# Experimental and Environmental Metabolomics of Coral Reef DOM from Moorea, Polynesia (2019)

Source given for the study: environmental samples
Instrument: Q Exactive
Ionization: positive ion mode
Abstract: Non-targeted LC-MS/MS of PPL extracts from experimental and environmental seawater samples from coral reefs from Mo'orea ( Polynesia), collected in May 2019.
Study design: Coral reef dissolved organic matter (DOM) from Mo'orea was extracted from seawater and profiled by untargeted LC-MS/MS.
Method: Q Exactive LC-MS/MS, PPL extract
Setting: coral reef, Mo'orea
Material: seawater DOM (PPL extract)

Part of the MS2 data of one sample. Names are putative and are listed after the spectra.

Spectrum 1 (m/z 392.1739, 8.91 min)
132.0114:11[C4H6NO2S+] 149.0235:8[C8H5O3+] 150.0267:4 156.0115:11[C6H6NO2S+] 174.0221:27[C6H8NO3S+] 184.0062:10[C7H6NO3S+] 192.0323:4[C6H10NO4S+] 202.0169:100[C7H8NO4S+] 220.0276:32[C7H10NO5S+] 230.0846:11[C10H16NO3S+] 248.0957:4[C10H18NO4S+] 262.0381:4 276.0903:30[C11H18NO5S+] 375.1783:4
Spectrum 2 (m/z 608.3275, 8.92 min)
83.0494:9[C5H7O+] 101.0598:23[C5H9O2+] 111.0441:53[C6H7O2+] 129.0547:47[C6H9O3+] 147.0652:23[C6H11O4+] 155.0704:39[C8H11O3+] 173.0810:100[C8H13O4+] 183.1017:17[C10H15O3+] 201.1122:66[C10H17O4+] 227.1277:9[C12H19O4+] 245.1385:11[C12H21O5+] 373.1861:50[C18H29O8+] 401.2176:7[C20H33O8+] 573.2912:38[C28H45O12+ (H2O + NH3 lost)]
Spectrum 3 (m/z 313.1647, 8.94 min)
81.0701:3 85.0650:4 87.0442:56[C4H7O2+] 89.0598:3 93.0699:3 95.0855:3 107.0856:4 121.0648:100[C8H9O+] 121.1009:3 149.0962:3 163.0756:2 167.1068:5[C10H15O2+] 207.1016:50[C12H15O3+] 277.2163:3

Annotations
1 (392.1739): C17H30NO7S+; most likely C17H29NO7S as [M+H]+. No structure assigned.
2 (608.3275): C28H50NO13+; most likely C28H46O13 as [M+NH4]+. No structure assigned. Likely class: Carboxylic acids and derivatives.
Structure candidates for C28H46O13 [M+NH4]+, most likely first: 19% O=C(O)CCCCC(=O)OCCCCOC(=O)CCCCC(=O)OCCCCOC(=O)CCCCC(=O)OCCO (in silico) | 81% none of these
3 (313.1647): C16H25O6+; most likely C16H24O6 as [M+H]+. No structure assigned.
Structure candidates for C16H24O6 [M+H]+, most likely first: 13% COc1ccc(CCC(=O)OCCOCCOCCO)cc1 (in silico) | 87% none of these
